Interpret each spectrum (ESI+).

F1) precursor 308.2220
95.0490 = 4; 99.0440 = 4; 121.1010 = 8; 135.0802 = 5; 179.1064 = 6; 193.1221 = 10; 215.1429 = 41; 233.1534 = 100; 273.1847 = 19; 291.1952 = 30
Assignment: Composition C18H30NO3+; not identified further. (p = 1.00). Retention time: 9.3 min.
Peak formulas, by exact mass: 95.0490 = C6H7O+ | 99.0440 = C5H7O2+ | 135.0802 = C9H11O+ | 179.1064 = C11H15O2+ | 193.1221 = C12H17O2+ | 215.1429 = C15H19O+ | 233.1534 = C15H21O2+ | 273.1847 = C18H25O2+ | 291.1952 = C18H27O3+

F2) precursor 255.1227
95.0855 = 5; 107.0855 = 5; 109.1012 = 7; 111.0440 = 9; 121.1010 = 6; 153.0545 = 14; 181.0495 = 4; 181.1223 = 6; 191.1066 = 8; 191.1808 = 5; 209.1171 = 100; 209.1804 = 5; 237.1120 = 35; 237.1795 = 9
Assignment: Composition C13H19O5+; not identified further. (p = 1.00). Retention time: 9.3 min.
Peak formulas, by exact mass: 95.0855 = C7H11+ | 107.0855 = C8H11+ | 109.1012 = C8H13+ | 111.0440 = C6H7O2+ | 153.0545 = C8H9O3+ | 181.0495 = C9H9O4+ | 181.1223 = C11H17O2+ | 191.1066 = C12H15O2+ | 209.1171 = C12H17O3+ | 237.1120 = C13H17O4+

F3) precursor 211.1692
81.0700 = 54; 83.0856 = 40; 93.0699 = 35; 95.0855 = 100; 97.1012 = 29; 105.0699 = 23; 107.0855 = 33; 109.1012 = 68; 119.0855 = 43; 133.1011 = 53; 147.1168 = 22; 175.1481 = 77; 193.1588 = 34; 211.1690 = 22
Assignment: Composition C13H23O2+; not identified further. (p = 1.00). Retention time: 9.4 min.
Peak formulas, by exact mass: 81.0700 = C6H9+ | 83.0856 = C6H11+ | 93.0699 = C7H9+ | 95.0855 = C7H11+ | 97.1012 = C7H13+ | 105.0699 = C8H9+ | 107.0855 = C8H11+ | 109.1012 = C8H13+ | 133.1011 = C10H13+ | 147.1168 = C11H15+ | 175.1481 = C13H19+ | 193.1588 = C13H21O+ | 211.1690 = precursor

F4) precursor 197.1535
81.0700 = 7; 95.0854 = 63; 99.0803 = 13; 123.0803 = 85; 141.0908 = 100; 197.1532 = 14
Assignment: Composition C12H21O2+; not identified further. (p = 1.00). Retention time: 9.5 min.
Peak formulas, by exact mass: 81.0700 = C6H9+ | 95.0854 = C7H11+ | 99.0803 = C6H11O+ | 123.0803 = C8H11O+ | 141.0908 = C8H13O2+ | 197.1532 = precursor

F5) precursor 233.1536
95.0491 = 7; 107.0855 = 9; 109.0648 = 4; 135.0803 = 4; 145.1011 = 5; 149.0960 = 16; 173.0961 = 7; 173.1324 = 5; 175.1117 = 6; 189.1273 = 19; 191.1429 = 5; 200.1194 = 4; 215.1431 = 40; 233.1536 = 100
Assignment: Composition C15H21O2+; not identified further. (p = 1.00). Retention time: 9.3 min.
Peak formulas, by exact mass: 95.0491 = C6H7O+ | 107.0855 = C8H11+ | 109.0648 = C7H9O+ | 135.0803 = C9H11O+ | 145.1011 = C11H13+ | 149.0960 = C10H13O+ | 173.0961 = C12H13O+ | 173.1324 = C13H17+ | 175.1117 = C12H15O+ | 189.1273 = C13H17O+ | 191.1429 = C13H19O+ | 200.1194 = C14H16O+• | 215.1431 = C15H19O+ | 233.1536 = precursor

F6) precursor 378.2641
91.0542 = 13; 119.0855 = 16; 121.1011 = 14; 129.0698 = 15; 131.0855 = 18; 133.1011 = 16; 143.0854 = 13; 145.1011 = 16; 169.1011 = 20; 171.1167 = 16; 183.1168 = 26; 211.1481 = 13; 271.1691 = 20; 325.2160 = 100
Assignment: Level 3: C22H32O4 | [M+NH4]+ | Iloprost or isomer | CC#CCC(C)C(O)C=CC1C(O)CC2CC(=CCCCC(=O)O)CC21. Compound class: Lipids and lipid-like molecules / Fatty Acyls. Retention time: 9.2 min.
Peak formulas, by exact mass: 91.0542 = C7H7+ | 119.0855 = C9H11+ | 129.0698 = C10H9+ | 131.0855 = C10H11+ | 133.1011 = C10H13+ | 143.0854 = C11H11+ | 145.1011 = C11H13+ | 169.1011 = C13H13+ | 171.1167 = C13H15+ | 183.1168 = C14H15+ | 325.2160 = C22H29O2+

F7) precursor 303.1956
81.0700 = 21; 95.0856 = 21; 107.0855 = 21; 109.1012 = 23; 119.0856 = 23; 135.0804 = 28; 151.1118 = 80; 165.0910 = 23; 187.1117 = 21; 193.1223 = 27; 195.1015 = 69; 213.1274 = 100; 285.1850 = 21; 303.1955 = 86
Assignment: Composition C19H27O3+; not identified further. (p = 0.99). Retention time: 9.2 min.
Peak formulas, by exact mass: 81.0700 = C6H9+ | 95.0856 = C7H11+ | 107.0855 = C8H11+ | 109.1012 = C8H13+ | 119.0856 = C9H11+ | 135.0804 = C9H11O+ | 151.1118 = C10H15O+ | 165.0910 = C10H13O2+ | 187.1117 = C13H15O+ | 193.1223 = C12H17O2+ | 195.1015 = C11H15O3+ | 213.1274 = C15H17O+ | 285.1850 = C19H25O2+ | 303.1955 = precursor

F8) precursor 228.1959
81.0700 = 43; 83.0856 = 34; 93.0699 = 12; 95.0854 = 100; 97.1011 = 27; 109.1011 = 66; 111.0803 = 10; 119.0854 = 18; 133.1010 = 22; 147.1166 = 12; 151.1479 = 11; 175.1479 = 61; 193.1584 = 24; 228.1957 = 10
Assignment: Composition C13H26NO2+; not identified further. Likely class: Fatty Acyls. (p = 1.00). Retention time: 9.3 min.
Peak formulas, by exact mass: 81.0700 = C6H9+ | 83.0856 = C6H11+ | 93.0699 = C7H9+ | 95.0854 = C7H11+ | 97.1011 = C7H13+ | 109.1011 = C8H13+ | 111.0803 = C7H11O+ | 119.0854 = C9H11+ | 133.1010 = C10H13+ | 147.1166 = C11H15+ | 151.1479 = C11H19+ | 175.1479 = C13H19+ | 193.1584 = C13H21O+ | 228.1957 = precursor

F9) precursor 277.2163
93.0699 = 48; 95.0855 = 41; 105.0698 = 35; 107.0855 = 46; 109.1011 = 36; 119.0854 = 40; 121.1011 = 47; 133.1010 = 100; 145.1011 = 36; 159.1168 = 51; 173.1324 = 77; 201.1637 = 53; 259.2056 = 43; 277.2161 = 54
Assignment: Composition C18H29O2+; not identified further. (p = 1.00). Retention time: 9.5 min.
Peak formulas, by exact mass: 93.0699 = C7H9+ | 95.0855 = C7H11+ | 105.0698 = C8H9+ | 107.0855 = C8H11+ | 109.1011 = C8H13+ | 119.0854 = C9H11+ | 133.1010 = C10H13+ | 145.1011 = C11H13+ | 159.1168 = C12H15+ | 173.1324 = C13H17+ | 201.1637 = C15H21+ | 259.2056 = C18H27O+ | 277.2161 = precursor

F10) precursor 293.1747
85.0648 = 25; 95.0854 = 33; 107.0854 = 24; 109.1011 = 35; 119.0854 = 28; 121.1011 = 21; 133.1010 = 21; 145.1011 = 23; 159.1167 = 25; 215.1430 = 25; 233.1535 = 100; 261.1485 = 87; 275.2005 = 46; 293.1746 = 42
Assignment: Composition C17H25O4+; not identified further. (p = 1.00). Retention time: 9.5 min.
Peak formulas, by exact mass: 85.0648 = C5H9O+ | 95.0854 = C7H11+ | 107.0854 = C8H11+ | 109.1011 = C8H13+ | 119.0854 = C9H11+ | 133.1010 = C10H13+ | 145.1011 = C11H13+ | 159.1167 = C12H15+ | 215.1430 = C15H19O+ | 233.1535 = C15H21O2+ | 261.1485 = C16H21O3+ | 293.1746 = precursor

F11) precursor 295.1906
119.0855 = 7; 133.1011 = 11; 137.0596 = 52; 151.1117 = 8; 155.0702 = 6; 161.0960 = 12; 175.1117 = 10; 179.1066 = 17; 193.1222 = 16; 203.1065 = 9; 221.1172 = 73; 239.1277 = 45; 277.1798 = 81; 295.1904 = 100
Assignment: Likely formula C17H26O4 ([M+H]+, ion C17H27O4+). (p = 0.98). Retention time: 9.2 min.
Peak formulas, by exact mass: 119.0855 = C9H11+ | 133.1011 = C10H13+ | 137.0596 = C8H9O2+ | 151.1117 = C10H15O+ | 155.0702 = C8H11O3+ | 161.0960 = C11H13O+ | 175.1117 = C12H15O+ | 179.1066 = C11H15O2+ | 193.1222 = C12H17O2+ | 221.1172 = C13H17O3+ | 239.1277 = C13H19O4+ | 277.1798 = C17H25O3+ | 295.1904 = precursor
Candidates for C17H26O4 [M+H]+, with the chance of each: CC(C)(C)C1=CC(O)(CCC(=O)O)C=C(C(C)(C)C)C1=O (0.15) | something else (0.85)

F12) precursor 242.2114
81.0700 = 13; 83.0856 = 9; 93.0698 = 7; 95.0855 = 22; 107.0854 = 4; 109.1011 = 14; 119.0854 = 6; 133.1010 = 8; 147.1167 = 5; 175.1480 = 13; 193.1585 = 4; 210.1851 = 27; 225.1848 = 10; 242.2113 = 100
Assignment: Composition C14H28NO2+; not identified further. (p = 1.00). Retention time: 9.4 min.
Peak formulas, by exact mass: 81.0700 = C6H9+ | 83.0856 = C6H11+ | 93.0698 = C7H9+ | 95.0855 = C7H11+ | 107.0854 = C8H11+ | 109.1011 = C8H13+ | 119.0854 = C9H11+ | 133.1010 = C10H13+ | 147.1167 = C11H15+ | 175.1480 = C13H19+ | 193.1585 = C13H21O+ | 210.1851 = C13H24NO+ | 225.1848 = C14H25O2+ | 242.2113 = precursor

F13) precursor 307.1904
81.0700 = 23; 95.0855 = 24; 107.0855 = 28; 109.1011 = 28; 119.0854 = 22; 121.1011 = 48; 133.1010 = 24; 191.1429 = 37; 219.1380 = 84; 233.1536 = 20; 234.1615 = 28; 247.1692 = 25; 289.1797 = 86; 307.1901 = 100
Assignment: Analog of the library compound (CC(C(=O)O)=C1CCC2(C)CCC(=O)C(C)C2C1=O); mass difference +42.0470, +C3H6. Formula C18H26O4, [M+H]+. The formula is firmer than the structure. Retention time: 9.5 min.
Peak formulas, by exact mass: 81.0700 = C6H9+ | 95.0855 = C7H11+ | 107.0855 = C8H11+ | 119.0854 = C9H11+ | 133.1010 = C10H13+ | 191.1429 = C13H19O+ | 219.1380 = C14H19O2+ | 233.1536 = C15H21O2+ | 247.1692 = C16H23O2+ | 289.1797 = C18H25O3+ | 307.1901 = precursor

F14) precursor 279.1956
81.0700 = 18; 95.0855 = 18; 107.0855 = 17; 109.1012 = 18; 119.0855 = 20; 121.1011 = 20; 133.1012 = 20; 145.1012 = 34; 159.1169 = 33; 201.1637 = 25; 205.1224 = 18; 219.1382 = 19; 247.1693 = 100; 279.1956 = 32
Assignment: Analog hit: Methyl jasmonate | CCC=CCC1C(=O)CCC1CC(=O)OC | [M+H]+ | delta +54.0470 | +C4H6. So [M+H]+ of C17H26O3. The formula is firmer than the structure. Retention time: 9.2 min.
Peak formulas, by exact mass: 81.0700 = C6H9+ | 95.0855 = C7H11+ | 107.0855 = C8H11+ | 109.1012 = C8H13+ | 119.0855 = C9H11+ | 133.1012 = C10H13+ | 145.1012 = C11H13+ | 159.1169 = C12H15+ | 201.1637 = C15H21+ | 205.1224 = C13H17O2+ | 219.1382 = C14H19O2+ | 247.1693 = C16H23O2+ | 279.1956 = precursor

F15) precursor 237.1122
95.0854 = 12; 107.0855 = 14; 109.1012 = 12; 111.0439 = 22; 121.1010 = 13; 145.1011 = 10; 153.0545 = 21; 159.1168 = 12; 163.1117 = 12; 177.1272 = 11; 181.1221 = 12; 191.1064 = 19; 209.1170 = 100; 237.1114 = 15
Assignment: Composition C13H17O4+; not identified further. (p = 0.99). Retention time: 9.3 min.
Peak formulas, by exact mass: 95.0854 = C7H11+ | 107.0855 = C8H11+ | 109.1012 = C8H13+ | 111.0439 = C6H7O2+ | 145.1011 = C11H13+ | 153.0545 = C8H9O3+ | 159.1168 = C12H15+ | 163.1117 = C11H15O+ | 181.1221 = C11H17O2+ | 191.1064 = C12H15O2+ | 209.1170 = C12H17O3+ | 237.1114 = precursor

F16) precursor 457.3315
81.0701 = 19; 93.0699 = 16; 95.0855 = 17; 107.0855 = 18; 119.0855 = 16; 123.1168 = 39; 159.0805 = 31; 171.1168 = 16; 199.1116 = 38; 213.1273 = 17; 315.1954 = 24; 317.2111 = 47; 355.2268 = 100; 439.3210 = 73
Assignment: Composition C29H45O4+; not identified further. (p = 1.00). Retention time: 9.4 min.
Peak formulas, by exact mass: 81.0701 = C6H9+ | 93.0699 = C7H9+ | 95.0855 = C7H11+ | 107.0855 = C8H11+ | 119.0855 = C9H11+ | 123.1168 = C9H15+ | 159.0805 = C11H11O+ | 171.1168 = C13H15+ | 199.1116 = C14H15O+ | 213.1273 = C15H17O+ | 315.1954 = C20H27O3+ | 317.2111 = C20H29O3+ | 355.2268 = C23H31O3+ | 439.3210 = C29H43O3+

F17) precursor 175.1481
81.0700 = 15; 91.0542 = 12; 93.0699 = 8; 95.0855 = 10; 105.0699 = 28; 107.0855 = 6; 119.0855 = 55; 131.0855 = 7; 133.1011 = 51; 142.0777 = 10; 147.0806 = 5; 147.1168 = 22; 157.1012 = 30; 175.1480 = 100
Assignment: Composition C13H19+; not identified further. (p = 0.99). Retention time: 9.4 min.
Peak formulas, by exact mass: 81.0700 = C6H9+ | 91.0542 = C7H7+ | 93.0699 = C7H9+ | 95.0855 = C7H11+ | 105.0699 = C8H9+ | 107.0855 = C8H11+ | 119.0855 = C9H11+ | 131.0855 = C10H11+ | 133.1011 = C10H13+ | 147.1168 = C11H15+ | 175.1480 = precursor

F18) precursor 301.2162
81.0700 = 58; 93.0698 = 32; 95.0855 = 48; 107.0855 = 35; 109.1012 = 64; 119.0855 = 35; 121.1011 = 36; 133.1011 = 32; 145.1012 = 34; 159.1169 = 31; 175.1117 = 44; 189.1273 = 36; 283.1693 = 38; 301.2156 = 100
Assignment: Composition C20H29O2+; not identified further. (p = 1.00). Retention time: 9.3 min.
Peak formulas, by exact mass: 81.0700 = C6H9+ | 93.0698 = C7H9+ | 95.0855 = C7H11+ | 107.0855 = C8H11+ | 109.1012 = C8H13+ | 119.0855 = C9H11+ | 133.1011 = C10H13+ | 145.1012 = C11H13+ | 159.1169 = C12H15+ | 175.1117 = C12H15O+ | 189.1273 = C13H17O+ | 301.2156 = precursor

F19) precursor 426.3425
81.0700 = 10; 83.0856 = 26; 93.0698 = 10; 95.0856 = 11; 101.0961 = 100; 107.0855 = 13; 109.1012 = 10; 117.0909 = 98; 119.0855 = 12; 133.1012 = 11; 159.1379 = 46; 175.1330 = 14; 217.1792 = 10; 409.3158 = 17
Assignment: Likely formula C21H44O7 ([M+NH4]+, ion C21H48NO7+). Likely class: Organooxygen compounds. (p = 0.96). Retention time: 9.3 min.
Peak formulas, by exact mass: 81.0700 = C6H9+ | 83.0856 = C6H11+ | 93.0698 = C7H9+ | 95.0856 = C7H11+ | 101.0961 = C6H13O+ | 107.0855 = C8H11+ | 109.1012 = C8H13+ | 117.0909 = C6H13O2+ | 119.0855 = C9H11+ | 133.1012 = C10H13+ | 159.1379 = C9H19O2+ | 175.1330 = C9H19O3+ | 217.1792 = C12H25O3+ | 409.3158 = C21H45O7+

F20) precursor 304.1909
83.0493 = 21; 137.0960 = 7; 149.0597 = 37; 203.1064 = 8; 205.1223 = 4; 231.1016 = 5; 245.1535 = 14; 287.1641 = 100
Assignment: Composition C18H26NO3+; not identified further. (p = 1.00). Retention time: 9.2 min.
Peak formulas, by exact mass: 83.0493 = C5H7O+ | 137.0960 = C9H13O+ | 149.0597 = C9H9O2+ | 203.1064 = C13H15O2+ | 205.1223 = C13H17O2+ | 231.1016 = C14H15O3+ | 245.1535 = C16H21O2+ | 287.1641 = C18H23O3+

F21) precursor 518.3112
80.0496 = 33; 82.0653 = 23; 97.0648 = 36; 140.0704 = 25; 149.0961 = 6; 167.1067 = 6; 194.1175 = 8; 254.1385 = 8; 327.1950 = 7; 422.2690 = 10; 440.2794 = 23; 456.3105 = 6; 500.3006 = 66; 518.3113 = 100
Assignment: Composition C29H44NO7+; not identified further. (p = 0.98). Retention time: 9.5 min.
Peak formulas, by exact mass: 80.0496 = C5H6N+ | 82.0653 = C5H8N+ | 97.0648 = C6H9O+ | 140.0704 = C7H10NO2+ | 149.0961 = C10H13O+ | 167.1067 = C10H15O2+ | 194.1175 = C11H16NO2+ | 254.1385 = C13H20NO4+ | 327.1950 = C21H27O3+ | 422.2690 = C27H36NO3+ | 440.2794 = C27H38NO4+ | 456.3105 = C28H42NO4+ | 500.3006 = C29H42NO6+ | 518.3113 = precursor

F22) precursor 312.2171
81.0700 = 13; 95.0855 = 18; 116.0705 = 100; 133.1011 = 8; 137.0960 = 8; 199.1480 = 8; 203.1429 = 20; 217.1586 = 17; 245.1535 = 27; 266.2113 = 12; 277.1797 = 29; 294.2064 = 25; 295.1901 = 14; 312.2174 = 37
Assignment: Likely formula C17H29NO4 ([M+H]+, ion C17H30NO4+). Likely class: Carboxylic acids and derivatives. (p = 0.74). Retention time: 9.2 min.
Peak formulas, by exact mass: 81.0700 = C6H9+ | 95.0855 = C7H11+ | 116.0705 = C5H10NO2+ | 133.1011 = C10H13+ | 137.0960 = C9H13O+ | 199.1480 = C15H19+ | 203.1429 = C14H19O+ | 217.1586 = C15H21O+ | 245.1535 = C16H21O2+ | 266.2113 = C16H28NO2+ | 277.1797 = C17H25O3+ | 294.2064 = C17H28NO3+ | 295.1901 = C17H27O4+ | 312.2174 = precursor

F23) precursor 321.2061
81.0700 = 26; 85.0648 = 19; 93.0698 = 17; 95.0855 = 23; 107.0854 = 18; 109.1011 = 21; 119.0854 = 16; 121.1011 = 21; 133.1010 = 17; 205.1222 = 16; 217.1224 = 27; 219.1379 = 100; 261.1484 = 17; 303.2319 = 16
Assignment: Likely formula C19H28O4 ([M+H]+, ion C19H29O4+). (p = 0.77). Retention time: 9.3 min.
Peak formulas, by exact mass: 81.0700 = C6H9+ | 85.0648 = C5H9O+ | 93.0698 = C7H9+ | 95.0855 = C7H11+ | 107.0854 = C8H11+ | 109.1011 = C8H13+ | 119.0854 = C9H11+ | 133.1010 = C10H13+ | 205.1222 = C13H17O2+ | 217.1224 = C14H17O2+ | 219.1379 = C14H19O2+ | 261.1484 = C16H21O3+

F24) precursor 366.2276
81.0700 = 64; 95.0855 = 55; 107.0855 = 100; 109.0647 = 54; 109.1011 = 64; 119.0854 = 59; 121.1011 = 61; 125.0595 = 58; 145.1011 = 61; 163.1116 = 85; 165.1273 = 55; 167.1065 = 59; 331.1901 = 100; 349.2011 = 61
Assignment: Likely formula C20H28O5 ([M+NH4]+, ion C20H32NO5+). (p = 0.99). Retention time: 9.3 min.
Peak formulas, by exact mass: 81.0700 = C6H9+ | 95.0855 = C7H11+ | 107.0855 = C8H11+ | 109.0647 = C7H9O+ | 109.1011 = C8H13+ | 119.0854 = C9H11+ | 125.0595 = C7H9O2+ | 145.1011 = C11H13+ | 163.1116 = C11H15O+ | 165.1273 = C11H17O+ | 167.1065 = C10H15O2+ | 331.1901 = C20H27O4+ | 349.2011 = C20H29O5+

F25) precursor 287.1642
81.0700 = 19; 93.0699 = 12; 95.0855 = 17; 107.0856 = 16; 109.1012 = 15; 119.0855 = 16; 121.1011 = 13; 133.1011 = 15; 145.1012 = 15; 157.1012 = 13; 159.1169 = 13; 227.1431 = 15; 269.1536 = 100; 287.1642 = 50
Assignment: Composition C18H23O3+; not identified further. (p = 1.00). Retention time: 9.3 min.
Peak formulas, by exact mass: 81.0700 = C6H9+ | 93.0699 = C7H9+ | 95.0855 = C7H11+ | 107.0856 = C8H11+ | 109.1012 = C8H13+ | 119.0855 = C9H11+ | 133.1011 = C10H13+ | 145.1012 = C11H13+ | 157.1012 = C12H13+ | 159.1169 = C12H15+ | 227.1431 = C16H19O+ | 269.1536 = C18H21O2+ | 287.1642 = precursor

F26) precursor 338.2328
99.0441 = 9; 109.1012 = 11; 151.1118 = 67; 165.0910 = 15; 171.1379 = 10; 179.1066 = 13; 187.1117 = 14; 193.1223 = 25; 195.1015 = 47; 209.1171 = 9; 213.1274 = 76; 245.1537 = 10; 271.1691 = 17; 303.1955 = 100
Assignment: Likely formula C19H28O4 ([M+NH4]+, ion C19H32NO4+). (p = 0.99). Retention time: 9.2 min.
Peak formulas, by exact mass: 99.0441 = C5H7O2+ | 109.1012 = C8H13+ | 151.1118 = C10H15O+ | 165.0910 = C10H13O2+ | 171.1379 = C10H19O2+ | 179.1066 = C11H15O2+ | 193.1223 = C12H17O2+ | 195.1015 = C11H15O3+ | 209.1171 = C12H17O3+ | 245.1537 = C16H21O2+ | 271.1691 = C18H23O2+ | 303.1955 = C19H27O3+

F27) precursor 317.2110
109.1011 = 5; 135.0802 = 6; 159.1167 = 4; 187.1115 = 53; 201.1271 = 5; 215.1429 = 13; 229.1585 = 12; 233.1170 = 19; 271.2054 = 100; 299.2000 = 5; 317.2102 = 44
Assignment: Composition C20H29O3+; not identified further. (p = 1.00). Retention time: 9.4 min.
Peak formulas, by exact mass: 109.1011 = C8H13+ | 135.0802 = C9H11O+ | 159.1167 = C12H15+ | 187.1115 = C13H15O+ | 201.1271 = C14H17O+ | 215.1429 = C15H19O+ | 229.1585 = C16H21O+ | 233.1170 = C14H17O3+ | 271.2054 = C19H27O+ | 299.2000 = C20H27O2+ | 317.2102 = precursor

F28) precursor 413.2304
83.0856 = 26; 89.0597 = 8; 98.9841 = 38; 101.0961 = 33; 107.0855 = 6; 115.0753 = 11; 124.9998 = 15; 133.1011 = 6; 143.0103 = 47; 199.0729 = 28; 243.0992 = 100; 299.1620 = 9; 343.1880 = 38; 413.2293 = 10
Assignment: Likely formula C18H37O8P ([M+H]+, ion C18H38O8P+). Likely class: Organic phosphoric acids and derivatives. (p = 0.93). Retention time: 9.4 min.
Peak formulas, by exact mass: 83.0856 = C6H11+ | 89.0597 = C4H9O2+ | 98.9841 = H4O4P+ | 101.0961 = C6H13O+ | 107.0855 = C8H11+ | 115.0753 = C6H11O2+ | 124.9998 = C2H6O4P+ | 133.1011 = C10H13+ | 143.0103 = C2H8O5P+ | 199.0729 = C6H16O5P+ | 243.0992 = C8H20O6P+ | 299.1620 = C12H28O6P+ | 343.1880 = C14H32O7P+ | 413.2293 = precursor

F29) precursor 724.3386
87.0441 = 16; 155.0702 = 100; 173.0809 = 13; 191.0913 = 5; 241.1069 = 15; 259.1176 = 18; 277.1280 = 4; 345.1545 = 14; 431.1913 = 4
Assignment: Likely formula C32H50O17 ([M+NH4]+, ion C32H54NO17+). Likely class: Carboxylic acids and derivatives. (p = 1.00). Retention time: 9.4 min.
Peak formulas, by exact mass: 87.0441 = C4H7O2+ | 155.0702 = C8H11O3+ | 173.0809 = C8H13O4+ | 191.0913 = C8H15O5+ | 241.1069 = C12H17O5+ | 259.1176 = C12H19O6+ | 277.1280 = C12H21O7+ | 345.1545 = C16H25O8+ | 431.1913 = C20H31O10+
Candidates for C32H50O17 [M+NH4]+, with the chance of each: CC(O)CC(=O)OC(C)CC(=O)OC(C)CC(=O)OC(C)CC(=O)OC(C)CC(=O)OC(C)CC(=O)OC(C)CC(=O)OC(C)CC(=O)O (in silico) (0.24) | something else (0.76)

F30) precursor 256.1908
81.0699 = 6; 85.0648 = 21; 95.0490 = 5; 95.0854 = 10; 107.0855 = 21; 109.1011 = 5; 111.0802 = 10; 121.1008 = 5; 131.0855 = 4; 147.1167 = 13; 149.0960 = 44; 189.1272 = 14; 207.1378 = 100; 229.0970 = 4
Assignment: Likely formula C14H22O3 ([M+NH4]+, ion C14H26NO3+). (p = 0.99). Retention time: 9.5 min.
Peak formulas, by exact mass: 81.0699 = C6H9+ | 85.0648 = C5H9O+ | 95.0490 = C6H7O+ | 95.0854 = C7H11+ | 107.0855 = C8H11+ | 109.1011 = C8H13+ | 111.0802 = C7H11O+ | 131.0855 = C10H11+ | 147.1167 = C11H15+ | 189.1272 = C13H17O+ | 207.1378 = C13H19O2+

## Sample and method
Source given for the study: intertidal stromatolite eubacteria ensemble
Acquired on: Q Exactive
Study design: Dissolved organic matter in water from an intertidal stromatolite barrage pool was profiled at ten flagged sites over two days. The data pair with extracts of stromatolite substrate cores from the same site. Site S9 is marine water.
Material: pool water (dissolved organic matter)
Method: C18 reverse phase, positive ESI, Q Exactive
Site: S10
Setting: stromatolite barrage pool
Title: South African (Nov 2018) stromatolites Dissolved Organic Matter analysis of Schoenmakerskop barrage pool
